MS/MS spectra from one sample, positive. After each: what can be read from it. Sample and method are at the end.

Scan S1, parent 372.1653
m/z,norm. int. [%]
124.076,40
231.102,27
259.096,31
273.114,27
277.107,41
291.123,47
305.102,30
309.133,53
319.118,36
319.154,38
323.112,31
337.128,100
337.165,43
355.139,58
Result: Composition C17H26NO8+; not identified further. Estimated probability 1.00. Observed at 294 s.
Peaks:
231.102 C14H15O3+
259.096 C15H15O4+
277.107 C15H17O5+ loss of C2H9NO3
291.123 C16H19O5+ loss of CH7NO3
305.102 C16H17O6+ loss of CH9NO2
309.133 C16H21O6+ loss of CH5NO2
319.118 C17H19O6+ loss of 2 H2O + NH3
323.112 C16H19O7+ loss of CH7NO
337.128 C17H21O7+ loss of H2O + NH3
355.139 C17H23O8+ loss of NH3

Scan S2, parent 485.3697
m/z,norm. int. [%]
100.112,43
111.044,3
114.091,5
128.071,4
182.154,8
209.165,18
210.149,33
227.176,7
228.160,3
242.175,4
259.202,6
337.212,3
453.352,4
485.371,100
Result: Likely formula C25H48N4O5 ([M+H]+, ion C25H49N4O5+). Likely class: Carboxylic acids and derivatives. Estimated probability 0.98. Observed at 280 s.
Peaks:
100.112 C6H14N+
111.044 C6H7O2+
114.091 C6H12NO+
128.071 C6H10NO2+
182.154 C11H20NO+
209.165 C12H21N2O+
210.149 C12H20NO2+
227.176 C12H23N2O2+
228.160 C12H22NO3+
242.175 C13H24NO3+
259.202 C13H27N2O3+
485.371 C25H49N4O5+ precursor

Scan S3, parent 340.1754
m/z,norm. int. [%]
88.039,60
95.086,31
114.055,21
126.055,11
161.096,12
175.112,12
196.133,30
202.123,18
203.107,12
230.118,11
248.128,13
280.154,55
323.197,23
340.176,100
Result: Composition C17H26NO6+; not identified further. Estimated probability 0.99. Observed at 284 s.
Peaks:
88.039 C3H6NO2+
95.086 C7H11+
114.055 C5H8NO2+
126.055 C6H8NO2+
161.096 C11H13O+
175.112 C12H15O+
196.133 C11H18NO2+
202.123 C13H16NO+
203.107 C13H15O2+
230.118 C14H16NO2+
248.128 C14H18NO3+ loss of C3H8O3
280.154 C15H22NO4+ loss of C2H4O2
340.176 C17H26NO6+ precursor

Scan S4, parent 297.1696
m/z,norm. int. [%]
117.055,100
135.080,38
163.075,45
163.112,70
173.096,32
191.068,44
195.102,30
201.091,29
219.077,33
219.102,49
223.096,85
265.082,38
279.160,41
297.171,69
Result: Composition C16H25O5+; not identified further. Estimated probability 0.99. Observed at 287 s.
Peaks:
117.055 C5H9O3+
135.080 C9H11O+
163.075 C10H11O2+
163.112 C11H15O+
195.102 C11H15O3+
201.091 C13H13O2+ loss of C3H12O3
219.102 C13H15O3+ loss of C3H10O2
223.096 C12H15O4+ loss of C4H10O
279.160 C16H23O4+ loss of H2O
297.171 C16H25O5+ precursor

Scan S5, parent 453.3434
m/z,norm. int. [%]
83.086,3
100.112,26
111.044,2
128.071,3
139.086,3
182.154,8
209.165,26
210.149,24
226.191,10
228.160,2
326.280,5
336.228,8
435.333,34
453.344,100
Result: Composition C24H45N4O4+; not identified further. Likely class: Lactams. Estimated probability 1.00. Observed at 287 s.
Peaks:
83.086 C6H11+
100.112 C6H14N+
111.044 C6H7O2+
128.071 C6H10NO2+
139.086 C7H11N2O+
182.154 C11H20NO+
209.165 C12H21N2O+
210.149 C12H20NO2+
226.191 C12H24N3O+
228.160 C12H22NO3+
326.280 C18H36N3O2+
336.228 C18H30N3O3+
435.333 C24H43N4O3+ loss of H2O
453.344 C24H45N4O4+ precursor

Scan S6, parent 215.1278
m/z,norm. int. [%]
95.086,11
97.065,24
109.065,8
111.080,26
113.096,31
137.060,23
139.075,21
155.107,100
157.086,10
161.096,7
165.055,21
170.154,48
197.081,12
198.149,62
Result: Likely formula C11H18O4 ([M+H]+, ion C11H19O4+). Estimated probability 0.95. Observed at 297 s.
Peaks:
95.086 C7H11+
97.065 C6H9O+
109.065 C7H9O+
111.080 C7H11O+
113.096 C7H13O+
137.060 C8H9O2+ loss of C3H10O2
139.075 C8H11O2+ loss of C3H8O2
155.107 C9H15O2+ loss of C2H4O2
157.086 C8H13O3+ loss of C3H6O
161.096 C11H13O+ loss of 3 H2O

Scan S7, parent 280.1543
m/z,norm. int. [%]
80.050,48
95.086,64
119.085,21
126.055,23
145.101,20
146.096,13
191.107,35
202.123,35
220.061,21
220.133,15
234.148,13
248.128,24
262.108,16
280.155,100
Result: Composition C15H22NO4+; not identified further. Estimated probability 1.00. Observed at 290 s.
Peaks:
80.050 C5H6N+
95.086 C7H11+
119.085 C9H11+
126.055 C6H8NO2+
145.101 C11H13+
146.096 C10H12N+
191.107 C12H15O2+ loss of C3H7NO2
202.123 C13H16NO+ loss of C2H6O3
220.133 C13H18NO2+ loss of C2H4O2
234.148 C14H20NO2+ loss of CH2O2
248.128 C14H18NO3+ loss of CH4O
280.155 C15H22NO4+ precursor

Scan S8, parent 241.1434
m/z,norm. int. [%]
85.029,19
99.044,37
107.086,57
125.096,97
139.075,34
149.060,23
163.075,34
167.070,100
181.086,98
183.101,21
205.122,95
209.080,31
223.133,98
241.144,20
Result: Likely formula C13H20O4 ([M+H]+, ion C13H21O4+). Estimated probability 0.81. Observed at 282 s.
Peaks:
85.029 C4H5O2+
99.044 C5H7O2+
107.086 C8H11+
125.096 C8H13O+
139.075 C8H11O2+
163.075 C10H11O2+ loss of C3H10O2
167.070 C9H11O3+ loss of C4H10O
181.086 C10H13O3+ loss of C3H8O
183.101 C10H15O3+ loss of C3H6O
205.122 C13H17O2+ loss of 2 H2O
223.133 C13H19O3+ loss of H2O
241.144 C13H21O4+ precursor

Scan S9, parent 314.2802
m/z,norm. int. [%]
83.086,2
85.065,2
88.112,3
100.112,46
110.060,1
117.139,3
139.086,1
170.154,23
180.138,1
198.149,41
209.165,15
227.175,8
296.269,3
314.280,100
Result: Likely formula C17H35N3O2 ([M+H]+, ion C17H36N3O2+). Estimated probability 0.98. Observed at 280 s.
Chance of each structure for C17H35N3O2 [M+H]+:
CCCCCNC(=O)CCCCC(=O)NCCCCCCN (in silico), p=0.20
none of these, p=0.80
Peaks:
83.086 C6H11+
88.112 C5H14N+
100.112 C6H14N+
117.139 C6H17N2+
170.154 C10H20NO+
198.149 C11H20NO2+
227.175 C12H23N2O2+ loss of C5H13N
296.269 C17H34N3O+ loss of H2O
314.280 C17H36N3O2+ precursor

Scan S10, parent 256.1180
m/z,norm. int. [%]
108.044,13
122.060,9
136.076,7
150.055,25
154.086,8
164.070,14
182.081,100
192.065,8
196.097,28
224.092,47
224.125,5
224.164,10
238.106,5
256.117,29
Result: Composition C12H18NO5+; not identified further. Estimated probability 1.00. Observed at 278 s.
Peaks:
108.044 C6H6NO+
122.060 C7H8NO+
136.076 C8H10NO+
150.055 C8H8NO2+
154.086 C8H12NO2+
164.070 C9H10NO2+ loss of C3H8O3
182.081 C9H12NO3+ loss of C3H6O2
192.065 C10H10NO3+ loss of C2H8O2
196.097 C10H14NO3+ loss of C2H4O2
224.092 C11H14NO4+ loss of CH4O
256.117 C12H18NO5+ precursor

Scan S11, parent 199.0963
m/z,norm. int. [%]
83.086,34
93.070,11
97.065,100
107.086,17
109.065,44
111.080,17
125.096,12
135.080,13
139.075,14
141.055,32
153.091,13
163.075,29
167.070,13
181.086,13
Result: Composition C10H15O4+; not identified further. Estimated probability 1.00. Observed at 285 s.
Peaks:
83.086 C6H11+
93.070 C7H9+
97.065 C6H9O+
107.086 C8H11+ loss of C2H4O4
109.065 C7H9O+ loss of C3H6O3
111.080 C7H11O+ loss of C3H4O3
125.096 C8H13O+ loss of C2H2O3
135.080 C9H11O+ loss of CH2O2 + H2O
139.075 C8H11O2+ loss of C2H4O2
141.055 C7H9O3+ loss of C3H6O
153.091 C9H13O2+ loss of CH2O2
163.075 C10H11O2+ loss of 2 H2O
167.070 C9H11O3+ loss of CH4O
181.086 C10H13O3+ loss of H2O

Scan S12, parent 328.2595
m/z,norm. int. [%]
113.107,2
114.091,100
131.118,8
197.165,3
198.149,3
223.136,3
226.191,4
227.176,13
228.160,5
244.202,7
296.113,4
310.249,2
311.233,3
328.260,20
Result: Likely formula C17H33N3O3 ([M+H]+, ion C17H34N3O3+). Likely class: Fatty Acyls. Estimated probability 0.93. Observed at 292 s.
Peaks:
114.091 C6H12NO+
131.118 C6H15N2O+
227.176 C12H23N2O2+
228.160 C12H22NO3+
244.202 C12H26N3O2+ loss of C5H8O
328.260 C17H34N3O3+ precursor

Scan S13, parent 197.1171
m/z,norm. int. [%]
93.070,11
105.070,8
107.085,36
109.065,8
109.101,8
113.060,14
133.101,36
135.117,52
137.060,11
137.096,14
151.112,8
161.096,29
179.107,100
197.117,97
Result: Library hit: Loliolide; C11H16O3; [M+H]+; CC1(C)CC(O)CC2(C)OC(=O)C=C12. Compound class: Organoheterocyclic compounds > Benzofurans. Observed at 296 s.
Peaks:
93.070 C7H9+
105.070 C8H9+ loss of C3H8O3
107.085 C8H11+ loss of C3H6O3
109.065 C7H9O+ loss of C4H8O2
109.101 C8H13+ loss of C3H4O3
113.060 C6H9O2+ loss of C5H8O
133.101 C10H13+ loss of CH2O2 + H2O
135.117 C10H15+ loss of CH2O3
137.060 C8H9O2+ loss of C3H8O
137.096 C9H13O+ loss of C2H4O2
151.112 C10H15O+ loss of CH2O2
161.096 C11H13O+ loss of 2 H2O
179.107 C11H15O2+ loss of H2O
197.117 C11H17O3+ precursor

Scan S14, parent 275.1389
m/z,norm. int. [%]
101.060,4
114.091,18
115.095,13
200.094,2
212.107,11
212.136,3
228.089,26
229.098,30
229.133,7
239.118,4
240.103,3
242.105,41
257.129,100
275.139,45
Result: Likely formula C15H18N2O3 ([M+H]+, ion C15H19N2O3+). Estimated probability 0.92. Observed at 287 s.
Peaks:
114.091 C6H12NO+
212.107 C14H14NO+ loss of CH5NO2
228.089 C13H12N2O2+•
229.098 C13H13N2O2+ loss of C2H6O
229.133 C14H17N2O+ loss of CH2O2
242.105 C14H14N2O2+•
257.129 C15H17N2O2+ loss of H2O
275.139 C15H19N2O3+ precursor

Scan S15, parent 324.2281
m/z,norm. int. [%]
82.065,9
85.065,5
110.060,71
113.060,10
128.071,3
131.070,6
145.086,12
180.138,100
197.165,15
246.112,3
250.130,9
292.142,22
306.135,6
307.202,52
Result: Composition C17H30N3O3+; not identified further. Estimated probability 0.97. Observed at 286 s.
Peaks:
82.065 C5H8N+
85.065 C5H9O+
110.060 C6H8NO+
113.060 C6H9O2+
131.070 C6H11O3+
145.086 C7H13O3+
180.138 C11H18NO+
197.165 C11H21N2O+
307.202 C17H27N2O3+ loss of NH3

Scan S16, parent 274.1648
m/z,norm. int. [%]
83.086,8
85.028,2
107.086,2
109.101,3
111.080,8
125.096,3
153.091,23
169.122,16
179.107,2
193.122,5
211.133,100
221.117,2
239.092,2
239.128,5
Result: Composition C13H24NO5+; not identified further. Estimated probability 1.00. Observed at 273 s.
Peaks:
83.086 C6H11+
111.080 C7H11O+
153.091 C9H13O2+
169.122 C10H17O2+
193.122 C12H17O2+ loss of CH7NO3
211.133 C12H19O3+ loss of CH5NO2
239.128 C13H19O4+ loss of H2O + NH3

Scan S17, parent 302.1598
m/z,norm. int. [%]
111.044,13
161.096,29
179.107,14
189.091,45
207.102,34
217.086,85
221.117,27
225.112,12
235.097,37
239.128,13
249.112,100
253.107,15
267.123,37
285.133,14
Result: Likely formula C14H20O6 ([M+NH4]+, ion C14H24NO6+). Estimated probability 0.99. Observed at 296 s.
Peaks:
111.044 C6H7O2+
161.096 C11H13O+
179.107 C11H15O2+
189.091 C12H13O2+
207.102 C12H15O3+ loss of C2H9NO3
217.086 C13H13O3+ loss of CH11NO3
221.117 C13H17O3+ loss of CH7NO3
225.112 C12H17O4+ loss of C2H7NO2
235.097 C13H15O4+ loss of CH9NO2
239.128 C13H19O4+ loss of CH5NO2
249.112 C14H17O4+ loss of 2 H2O + NH3
253.107 C13H17O5+ loss of CH7NO
267.123 C14H19O5+ loss of H2O + NH3
285.133 C14H21O6+ loss of NH3

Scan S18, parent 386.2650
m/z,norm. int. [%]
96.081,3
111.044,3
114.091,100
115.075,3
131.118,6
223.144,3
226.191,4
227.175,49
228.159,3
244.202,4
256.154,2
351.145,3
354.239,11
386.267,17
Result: Likely formula C19H35N3O5 ([M+H]+, ion C19H36N3O5+). Likely class: Fatty Acyls. Estimated probability 0.99. Observed at 276 s.
Peaks:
114.091 C6H12NO+
131.118 C6H15N2O+
227.175 C12H23N2O2+
244.202 C12H26N3O2+
354.239 C18H32N3O4+ loss of CH4O
386.267 C19H36N3O5+ precursor

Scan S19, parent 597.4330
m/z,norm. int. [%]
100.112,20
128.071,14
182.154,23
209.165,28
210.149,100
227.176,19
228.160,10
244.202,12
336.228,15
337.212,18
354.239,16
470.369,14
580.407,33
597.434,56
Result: Likely formula C30H56N6O6 ([M+H]+, ion C30H57N6O6+). Likely class: Fatty Acyls. Estimated probability 0.95. Observed at 272 s.
Chance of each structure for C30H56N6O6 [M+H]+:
NC(=O)CCCCC(=O)NCCCCCCNC(=O)CCCCC(=O)NCCCCCCNC(=O)CCCCC(N)=O (in silico), p=0.14
none of these, p=0.86
Peaks:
100.112 C6H14N+
128.071 C6H10NO2+
182.154 C11H20NO+
209.165 C12H21N2O+
210.149 C12H20NO2+
227.176 C12H23N2O2+
228.160 C12H22NO3+
244.202 C12H26N3O2+
336.228 C18H30N3O3+
337.212 C18H29N2O4+
354.239 C18H32N3O4+
470.369 C24H48N5O4+
580.407 C30H54N5O6+ loss of NH3
597.434 C30H57N6O6+ precursor

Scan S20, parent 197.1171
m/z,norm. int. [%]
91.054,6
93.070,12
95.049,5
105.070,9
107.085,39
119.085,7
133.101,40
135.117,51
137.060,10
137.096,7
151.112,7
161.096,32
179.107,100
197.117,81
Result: Neutral formula C11H16O3 ([M+H]+); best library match Loliolide, SMILES O1C(=O)C=C2C(C)(C)CC(O)CC12C. Belongs to Organoheterocyclic compounds / Benzofurans. Observed at 274 s.
Peaks:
91.054 C7H7+
93.070 C7H9+
95.049 C6H7O+
105.070 C8H9+ loss of C3H8O3
107.085 C8H11+ loss of C3H6O3
119.085 C9H11+ loss of C2H6O3
133.101 C10H13+ loss of CH2O2 + H2O
135.117 C10H15+ loss of CH2O3
137.060 C8H9O2+ loss of C3H8O
137.096 C9H13O+ loss of C2H4O2
151.112 C10H15O+ loss of CH2O2
161.096 C11H13O+ loss of 2 H2O
179.107 C11H15O2+ loss of H2O
197.117 C11H17O3+ precursor

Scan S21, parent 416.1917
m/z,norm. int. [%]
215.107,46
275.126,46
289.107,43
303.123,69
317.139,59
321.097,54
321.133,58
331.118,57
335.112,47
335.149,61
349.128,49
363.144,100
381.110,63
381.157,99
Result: Likely formula C19H26O9 ([M+NH4]+, ion C19H30NO9+). Estimated probability 0.94. Observed at 295 s.
Peaks:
215.107 C14H15O2+
289.107 C16H17O5+
303.123 C17H19O5+
317.139 C18H21O5+ loss of CH9NO4
321.097 C16H17O7+ loss of C3H13NO2
321.133 C17H21O6+ loss of C2H9NO3
331.118 C18H19O6+ loss of CH11NO3
335.112 C17H19O7+ loss of C2H11NO2
335.149 C18H23O6+ loss of CH7NO3
349.128 C18H21O7+ loss of CH9NO2
363.144 C19H23O7+ loss of 2 H2O + NH3

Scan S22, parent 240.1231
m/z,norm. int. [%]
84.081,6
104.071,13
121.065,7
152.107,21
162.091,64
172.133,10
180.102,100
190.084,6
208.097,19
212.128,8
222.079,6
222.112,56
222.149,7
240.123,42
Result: Composition C12H18NO4+; not identified further. Possibly formed in the source. Estimated probability 1.00. Observed at 295 s.
Peaks:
84.081 C5H10N+
104.071 C4H10NO2+
121.065 C8H9O+
152.107 C9H14NO+ loss of C3H4O3
162.091 C10H12NO+ loss of C2H6O3
180.102 C10H14NO2+ loss of C2H4O2
208.097 C11H14NO3+ loss of CH4O
212.128 C11H18NO3+ loss of CO
222.112 C12H16NO3+ loss of H2O
240.123 C12H18NO4+ precursor

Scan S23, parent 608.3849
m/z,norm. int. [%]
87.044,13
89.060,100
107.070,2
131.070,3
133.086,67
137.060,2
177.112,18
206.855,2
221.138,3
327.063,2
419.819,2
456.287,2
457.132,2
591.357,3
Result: Level 3: C26H54O14 | [M+NH4]+ | HO-PEG13-OH or isomer | OCCOCCOCCOCCOCCOCCOCCOCCOCCOCCOCCOCCOCCO. Observed at 278 s.
Peaks:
87.044 C4H7O2+
89.060 C4H9O2+
133.086 C6H13O3+
177.112 C8H17O4+
221.138 C10H21O5+

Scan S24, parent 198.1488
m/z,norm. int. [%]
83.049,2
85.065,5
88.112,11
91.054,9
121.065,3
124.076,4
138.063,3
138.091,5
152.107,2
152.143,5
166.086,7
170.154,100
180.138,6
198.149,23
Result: Composition C11H20NO2+; not identified further. Estimated probability 1.00. Observed at 291 s.
Peaks:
85.065 C5H9O+
88.112 C5H14N+
91.054 C7H7+
138.091 C8H12NO+ loss of C3H8O
152.143 C10H18N+ loss of CH2O2
170.154 C10H20NO+ loss of CO
180.138 C11H18NO+ loss of H2O
198.149 C11H20NO2+ precursor

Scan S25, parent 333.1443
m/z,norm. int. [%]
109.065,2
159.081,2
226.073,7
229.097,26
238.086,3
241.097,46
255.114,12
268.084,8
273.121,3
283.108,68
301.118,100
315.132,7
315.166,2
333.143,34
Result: Likely formula C17H20N2O5 ([M+H]+, ion C17H21N2O5+). Estimated probability 0.90. Observed at 277 s.
Peaks:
229.097 C13H13N2O2+
241.097 C14H13N2O2+ loss of C3H8O3
255.114 C15H15N2O2+ loss of C2H6O3
283.108 C16H15N2O3+ loss of CH6O2
301.118 C16H17N2O4+ loss of CH4O
333.143 C17H21N2O5+ precursor

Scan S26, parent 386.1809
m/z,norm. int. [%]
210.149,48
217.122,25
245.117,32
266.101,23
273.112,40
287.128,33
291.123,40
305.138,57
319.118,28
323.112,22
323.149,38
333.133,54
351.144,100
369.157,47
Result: Composition C18H28NO8+; not identified further. Estimated probability 1.00. Observed at 297 s.
Peaks:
210.149 C12H20NO2+
217.122 C14H17O2+
245.117 C15H17O3+
266.101 C13H16NO5+
273.112 C16H17O4+
287.128 C17H19O4+ loss of CH9NO4
291.123 C16H19O5+ loss of C2H9NO3
305.138 C17H21O5+ loss of CH7NO3
319.118 C17H19O6+ loss of CH9NO2
323.112 C16H19O7+ loss of C2H9NO
323.149 C17H23O6+ loss of CH5NO2
333.133 C18H21O6+ loss of 2 H2O + NH3
351.144 C18H23O7+ loss of H2O + NH3

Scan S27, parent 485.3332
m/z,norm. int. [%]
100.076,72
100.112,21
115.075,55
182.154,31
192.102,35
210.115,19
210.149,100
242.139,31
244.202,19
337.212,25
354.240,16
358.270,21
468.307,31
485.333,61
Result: Likely formula C24H44N4O6 ([M+H]+, ion C24H45N4O6+). Estimated probability 0.99. Observed at 294 s.
Peaks:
100.076 C5H10NO+
100.112 C6H14N+
115.075 C6H11O2+
182.154 C11H20NO+
192.102 C11H14NO2+
210.115 C14H14N2+•
210.149 C12H20NO2+
242.139 C12H20NO4+
244.202 C12H26N3O2+
337.212 C18H29N2O4+
354.240 C18H32N3O4+
358.270 C18H36N3O4+
468.307 C24H42N3O6+ loss of NH3
485.333 C24H45N4O6+ precursor

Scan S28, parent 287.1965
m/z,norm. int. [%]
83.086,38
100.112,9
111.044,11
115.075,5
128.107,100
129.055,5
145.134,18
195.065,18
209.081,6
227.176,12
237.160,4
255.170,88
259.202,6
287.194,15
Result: Composition C14H27N2O4+; not identified further. Estimated probability 1.00. Observed at 286 s.
Peaks:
83.086 C6H11+
100.112 C6H14N+
111.044 C6H7O2+
115.075 C6H11O2+
128.107 C7H14NO+
129.055 C6H9O3+
145.134 C7H17N2O+
227.176 C12H23N2O2+ loss of C2H4O2
255.170 C13H23N2O3+ loss of CH4O
259.202 C13H27N2O3+ loss of CO
287.194 C14H27N2O4+ precursor

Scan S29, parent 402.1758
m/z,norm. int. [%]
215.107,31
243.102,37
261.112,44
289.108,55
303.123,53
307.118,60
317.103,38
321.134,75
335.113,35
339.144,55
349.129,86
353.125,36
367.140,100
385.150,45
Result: Likely formula C18H24O9 ([M+NH4]+, ion C18H28NO9+). Estimated probability 0.99. Observed at 279 s.
Peaks:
215.107 C14H15O2+
243.102 C15H15O3+
261.112 C15H17O4+
289.108 C16H17O5+
303.123 C17H19O5+ loss of CH9NO4
307.118 C16H19O6+ loss of C2H9NO3
317.103 C17H17O6+ loss of CH11NO3
321.134 C17H21O6+ loss of CH7NO3
335.113 C17H19O7+ loss of CH9NO2
339.144 C17H23O7+ loss of CH5NO2
349.129 C18H21O7+ loss of 2 H2O + NH3
367.140 C18H23O8+ loss of H2O + NH3
385.150 C18H25O9+ loss of NH3

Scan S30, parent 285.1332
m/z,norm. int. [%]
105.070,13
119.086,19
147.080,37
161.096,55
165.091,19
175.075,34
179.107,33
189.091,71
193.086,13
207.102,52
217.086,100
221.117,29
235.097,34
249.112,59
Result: Likely formula C14H20O6 ([M+H]+, ion C14H21O6+). Estimated probability 0.97. Observed at 296 s.
Peaks:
105.070 C8H9+
119.086 C9H11+
147.080 C10H11O+
161.096 C11H13O+
165.091 C10H13O2+
175.075 C11H11O2+
179.107 C11H15O2+
189.091 C12H13O2+ loss of C2H8O4
193.086 C11H13O3+ loss of C3H8O3
207.102 C12H15O3+ loss of C2H6O3
217.086 C13H13O3+ loss of CH8O3
221.117 C13H17O3+ loss of CH2O2 + H2O
235.097 C13H15O4+ loss of CH6O2
249.112 C14H17O4+ loss of 2 H2O

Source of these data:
Source given for the study: environmental samples
MS platform: Q Exactive
Study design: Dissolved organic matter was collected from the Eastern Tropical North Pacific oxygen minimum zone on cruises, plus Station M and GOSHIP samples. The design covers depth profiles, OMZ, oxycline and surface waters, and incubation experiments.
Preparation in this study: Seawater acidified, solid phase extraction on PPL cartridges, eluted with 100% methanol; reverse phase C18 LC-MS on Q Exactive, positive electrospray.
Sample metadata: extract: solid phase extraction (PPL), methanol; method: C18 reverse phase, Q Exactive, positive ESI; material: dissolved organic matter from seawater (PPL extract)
Dataset: Lab ETNP 2017 and 2018
